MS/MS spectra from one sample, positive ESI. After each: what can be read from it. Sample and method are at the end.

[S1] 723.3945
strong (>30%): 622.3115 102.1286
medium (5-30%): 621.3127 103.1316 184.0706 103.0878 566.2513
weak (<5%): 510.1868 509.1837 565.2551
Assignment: No confident match or formula. Retention 4.8 min.

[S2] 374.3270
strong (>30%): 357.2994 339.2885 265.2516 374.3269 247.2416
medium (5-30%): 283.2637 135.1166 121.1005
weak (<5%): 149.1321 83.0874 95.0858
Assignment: Lipid MG 18:1 (C21H40O4, [M+NH4]+); chains and positions are not fixed. Retention 3.0 min.
Peak formulas, by exact mass: m/z 374.3269 precursor; m/z 357.2994 C21H41O4+ (loss of NH3); m/z 339.2885 C21H39O3+ (loss of H2O + NH3); m/z 283.2637 C18H35O2+ (loss of C3H9NO2); m/z 265.2516 C18H33O+ (loss of C3H11NO3); m/z 247.2416 C18H31+ (loss of C3H13NO4); m/z 149.1321 C11H17+; m/z 135.1166 C10H15+; m/z 121.1005 C9H13+

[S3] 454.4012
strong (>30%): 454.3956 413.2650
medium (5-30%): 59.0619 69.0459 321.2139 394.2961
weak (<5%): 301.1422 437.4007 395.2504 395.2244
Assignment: No annotation. Retention 2.9 min.

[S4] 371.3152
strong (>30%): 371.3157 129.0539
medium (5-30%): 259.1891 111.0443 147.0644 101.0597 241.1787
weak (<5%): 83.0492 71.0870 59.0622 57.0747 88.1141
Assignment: The ion is C22H43O4+. Likely class: Fatty Acyls. Retention 3.4 min.
Peak formulas, by exact mass: m/z 371.3157 precursor; m/z 259.1891 C14H27O4+ (loss of C8H16); m/z 241.1787 C14H25O3+ (loss of C8H18O); m/z 147.0644 C6H11O4+; m/z 129.0539 C6H9O3+; m/z 111.0443 C6H7O2+; m/z 101.0597 C5H9O2+; m/z 83.0492 C5H7O+

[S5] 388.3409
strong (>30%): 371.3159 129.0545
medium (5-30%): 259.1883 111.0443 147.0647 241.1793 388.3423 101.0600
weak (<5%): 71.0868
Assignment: The ion is C22H46NO4+. Retention 3.4 min.
Peak formulas, by exact mass: m/z 388.3423 precursor; m/z 371.3159 C22H43O4+ (loss of NH3); m/z 259.1883 C14H27O4+ (loss of C8H19N); m/z 147.0647 C6H11O4+; m/z 129.0545 C6H9O3+; m/z 111.0443 C6H7O2+; m/z 101.0600 C5H9O2+

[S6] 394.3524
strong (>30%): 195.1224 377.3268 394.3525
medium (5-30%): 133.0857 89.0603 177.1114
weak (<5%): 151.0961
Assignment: C21H48NO5+; most likely C21H44O5 as [M+NH4]+. No structure assigned. Retention 2.2 min.
Ranked candidates for C21H44O5 [M+NH4]+: 0.26 2-[2-[2-(2-tridecoxyethoxy)ethoxy]ethoxy]ethanol, CCCCCCCCCCCCCOCCOCCOCCOCCO; 0.03 2-[2-[2-[2-(11-methyldodecoxy)ethoxy]ethoxy]ethoxy]ethanol, CC(C)CCCCCCCCCCOCCOCCOCCOCCO; 0.71 other
Peak formulas, by exact mass: m/z 394.3525 precursor; m/z 377.3268 C21H45O5+ (loss of NH3); m/z 195.1224 C8H19O5+ (loss of C13H29N); m/z 151.0961 C6H15O4+

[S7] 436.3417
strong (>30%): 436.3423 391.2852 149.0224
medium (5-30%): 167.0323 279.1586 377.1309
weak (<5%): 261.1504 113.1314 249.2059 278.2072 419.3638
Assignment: C26H46NO4+; most likely C26H42O4 as [M+NH4]+. No structure assigned. Likely class: Benzene and substituted derivatives. Retention 3.9 min.
Peak formulas, by exact mass: m/z 436.3423 precursor; m/z 391.2852 C24H39O4+ (loss of C2H7N); m/z 279.1586 C16H23O4+ (loss of C10H23N); m/z 249.2059 C13H29O4+ (loss of C13H17N); m/z 149.0224 C8H5O3+; m/z 113.1314 C8H17+

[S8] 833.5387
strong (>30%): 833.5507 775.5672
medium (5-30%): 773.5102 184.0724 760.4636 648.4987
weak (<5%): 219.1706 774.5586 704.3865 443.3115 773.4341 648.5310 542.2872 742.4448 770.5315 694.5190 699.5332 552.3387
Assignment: No confident match or formula. Retention 5.0 min.

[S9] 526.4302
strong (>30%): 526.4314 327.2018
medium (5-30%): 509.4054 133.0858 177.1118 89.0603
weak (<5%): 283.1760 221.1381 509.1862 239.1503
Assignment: C27H60NO8+; most likely C27H56O8 as [M+NH4]+. No structure assigned. Likely class: Organooxygen compounds. Retention 2.0 min.
Peak formulas, by exact mass: m/z 526.4314 precursor; m/z 509.4054 C27H57O8+ (loss of NH3); m/z 327.2018 C14H31O8+ (loss of C13H29N); m/z 283.1760 C12H27O7+

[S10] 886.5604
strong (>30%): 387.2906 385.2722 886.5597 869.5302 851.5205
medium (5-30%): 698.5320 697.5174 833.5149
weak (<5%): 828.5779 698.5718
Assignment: C50H81NO10P+; most likely C50H77O10P as [M+NH4]+. No structure assigned. Likely class: Glycerophospholipids. Retention 5.1 min.
Peak formulas, by exact mass: m/z 886.5597 precursor; m/z 869.5302 C50H78O10P+ (loss of NH3); m/z 851.5205 C50H76O9P+ (loss of H2O + NH3); m/z 833.5149 C50H74O8P+ (loss of 2 H2O + NH3); m/z 387.2906 C25H39O3+

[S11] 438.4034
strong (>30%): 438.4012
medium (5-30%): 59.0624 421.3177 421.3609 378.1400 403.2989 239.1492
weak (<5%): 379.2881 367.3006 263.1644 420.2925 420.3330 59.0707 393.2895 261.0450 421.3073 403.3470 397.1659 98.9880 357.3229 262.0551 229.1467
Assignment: Unassigned. Retention 2.9 min.

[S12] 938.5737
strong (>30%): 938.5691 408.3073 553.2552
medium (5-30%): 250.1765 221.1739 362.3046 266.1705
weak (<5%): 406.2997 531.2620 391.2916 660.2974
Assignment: Unassigned. Retention 3.1 min.

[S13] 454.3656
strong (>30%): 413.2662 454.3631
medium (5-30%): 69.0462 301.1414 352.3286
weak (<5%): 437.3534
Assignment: No confident match or formula. Retention 3.1 min.

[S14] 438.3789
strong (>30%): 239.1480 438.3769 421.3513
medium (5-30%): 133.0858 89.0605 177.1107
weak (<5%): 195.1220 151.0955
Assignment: C23H52NO6+; most likely C23H48O6 as [M+NH4]+. No structure assigned. Retention 2.1 min.
Ranked candidates for C23H48O6 [M+NH4]+: 0.20 2-[2-[2-[2-(2-tridecoxyethoxy)ethoxy]ethoxy]ethoxy]ethanol, CCCCCCCCCCCCCOCCOCCOCCOCCOCCO; 0.08 CCCCCCCCCCCC(C)OCCOCCOCCOCCOCCO (in silico); 0.03 CC(C)CC(C)CCCC(C)CCOCCOCCOCCOCCOCCO; 0.69 other
Peak formulas, by exact mass: m/z 438.3769 precursor; m/z 421.3513 C23H49O6+ (loss of NH3); m/z 239.1480 C10H23O6+ (loss of C13H29N)

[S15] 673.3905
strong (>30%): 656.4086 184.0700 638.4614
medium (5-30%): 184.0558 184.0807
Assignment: Unassigned. Retention 5.1 min.

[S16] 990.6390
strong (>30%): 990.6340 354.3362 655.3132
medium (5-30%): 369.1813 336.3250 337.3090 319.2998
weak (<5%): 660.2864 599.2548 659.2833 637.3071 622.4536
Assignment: No annotation. Retention 2.6 min.

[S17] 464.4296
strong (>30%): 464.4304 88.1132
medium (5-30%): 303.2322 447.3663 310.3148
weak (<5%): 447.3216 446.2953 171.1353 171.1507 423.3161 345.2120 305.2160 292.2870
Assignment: No annotation. Retention 2.2 min.

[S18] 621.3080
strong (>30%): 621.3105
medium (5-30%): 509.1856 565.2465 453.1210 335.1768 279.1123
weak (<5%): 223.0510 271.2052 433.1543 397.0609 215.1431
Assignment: C33H51O7P2+; most likely C33H50O7P2 as [M+H]+. No structure assigned. Likely class: Benzene and substituted derivatives. Retention 4.8 min.
Ranked candidates for C33H50O7P2 [M+H]+: 0.30 CC(C)(C)c1ccc(OP2OCC3(CO2)COP(=O)(Oc2ccc(C(C)(C)C)cc2C(C)(C)C)OC3)c(C(C)(C)C)c1; 0.04 CC(C)(C)c1ccc(OP2(=O)OCC3(CO2)COP(=O)(c2ccc(C(C)(C)C)cc2C(C)(C)C)OC3)c(C(C)(C)C)c1 (in silico); 0.66 other
Peak formulas, by exact mass: m/z 621.3105 precursor; m/z 565.2465 C29H43O7P2+ (loss of C4H8); m/z 509.1856 C25H35O7P2+ (loss of C8H16); m/z 453.1210 C21H27O7P2+ (loss of C12H24); m/z 433.1543 C19H31O7P2+ (loss of C14H20); m/z 397.0609 C17H19O7P2+; m/z 271.2052 C19H27O+; m/z 223.0510 C11H12O3P+; m/z 215.1431 C15H19O+

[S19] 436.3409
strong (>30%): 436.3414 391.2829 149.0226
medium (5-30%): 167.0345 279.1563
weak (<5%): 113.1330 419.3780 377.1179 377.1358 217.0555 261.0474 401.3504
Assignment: C26H46NO4+; most likely C26H42O4 as [M+NH4]+. No structure assigned. Likely class: Benzene and substituted derivatives. Retention 3.5 min.
Peak formulas, by exact mass: m/z 436.3414 precursor; m/z 391.2829 C24H39O4+ (loss of C2H7N); m/z 167.0345 C8H7O4+; m/z 149.0226 C8H5O3+; m/z 113.1330 C8H17+

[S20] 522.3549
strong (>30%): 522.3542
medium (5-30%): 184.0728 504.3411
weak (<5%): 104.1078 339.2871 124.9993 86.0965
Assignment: Level 3: LPC 18:1 | C26H52NO7P | [M+H]+. Retention 1.9 min.
Peak formulas, by exact mass: m/z 522.3542 precursor; m/z 504.3411 C26H51NO6P+ (loss of H2O); m/z 339.2871 C21H39O3+ (loss of C5H14NO4P); m/z 184.0728 C5H15NO4P+; m/z 124.9993 C2H6O4P+; m/z 104.1078 C5H14NO+

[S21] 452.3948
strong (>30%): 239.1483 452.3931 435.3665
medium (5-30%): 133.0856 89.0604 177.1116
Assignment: C24H54NO6+; most likely C24H50O6 as [M+NH4]+. No structure assigned. Likely class: Organooxygen compounds. Retention 2.5 min.
Ranked candidates for C24H50O6 [M+NH4]+: 0.43 CCCCCCCCCCCCCCOCCOCCOCCOCCOCCO; 0.05 CCCCCCCCCCCCC(C)OCCOCCOCCOCCOCCO (in silico); 0.52 other
Peak formulas, by exact mass: m/z 452.3931 precursor; m/z 435.3665 C24H51O6+ (loss of NH3); m/z 239.1483 C10H23O6+

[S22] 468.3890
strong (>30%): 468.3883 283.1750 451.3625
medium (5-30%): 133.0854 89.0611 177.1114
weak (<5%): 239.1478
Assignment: C24H54NO7+; most likely C24H50O7 as [M+NH4]+. No structure assigned. Likely class: Organooxygen compounds. Retention 1.8 min.
Ranked candidates for C24H50O7 [M+NH4]+: 0.45 Hexaethylene glycol monododecyl ether, CCCCCCCCCCCCOCCOCCOCCOCCOCCOCCO; 0.04 CCCCCCCCCCC(C)OCCOCCOCCOCCOCCOCCO (in silico); 0.03 CCCCCCCC(CCCC)OCCOCCOCCOCCOCCOCCO; 0.48 other
Peak formulas, by exact mass: m/z 468.3883 precursor; m/z 451.3625 C24H51O7+ (loss of NH3); m/z 283.1750 C12H27O7+ (loss of C12H27N); m/z 239.1478 C10H23O6+

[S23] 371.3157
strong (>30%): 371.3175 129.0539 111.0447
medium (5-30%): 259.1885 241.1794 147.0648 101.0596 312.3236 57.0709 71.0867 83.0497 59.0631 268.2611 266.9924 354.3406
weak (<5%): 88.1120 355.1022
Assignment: The ion is C22H43O4+. Likely class: Fatty Acyls. Retention 4.0 min.
Peak formulas, by exact mass: m/z 371.3175 precursor; m/z 259.1885 C14H27O4+ (loss of C8H16); m/z 241.1794 C14H25O3+ (loss of C8H18O); m/z 147.0648 C6H11O4+; m/z 129.0539 C6H9O3+; m/z 111.0447 C6H7O2+; m/z 101.0596 C5H9O2+; m/z 83.0497 C5H7O+

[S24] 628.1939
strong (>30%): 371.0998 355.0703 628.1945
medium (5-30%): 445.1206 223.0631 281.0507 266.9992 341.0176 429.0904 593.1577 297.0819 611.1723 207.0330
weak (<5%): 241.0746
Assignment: No confident match or formula. Retention 3.9 min.

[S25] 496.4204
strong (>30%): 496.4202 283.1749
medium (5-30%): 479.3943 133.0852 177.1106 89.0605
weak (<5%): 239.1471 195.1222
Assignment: C26H58NO7+; most likely C26H54O7 as [M+NH4]+. No structure assigned. Likely class: Organooxygen compounds. Retention 2.5 min.
Ranked candidates for C26H54O7 [M+NH4]+: 0.30 3,6,9,12,15,18-Hexaoxadotriacontan-1-ol, CCCCCCCCCCCCCCOCCOCCOCCOCCOCCOCCO; 0.07 CCCCCCCCCCCCC(C)OCCOCCOCCOCCOCCOCCO (in silico); 0.63 other
Peak formulas, by exact mass: m/z 496.4202 precursor; m/z 479.3943 C26H55O7+ (loss of NH3); m/z 283.1749 C12H27O7+

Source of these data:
Sample origin: Homo sapiens
Time: 24 h
Strain: HuH-7 Lok
Method: positive mode QTOF lipidomics
Material: cultured hepatoma cells
Genotype: GCKR P446L overexpression
Medium: delipidated serum DMEM
Treatment: oleic acid 200 uM
Dataset: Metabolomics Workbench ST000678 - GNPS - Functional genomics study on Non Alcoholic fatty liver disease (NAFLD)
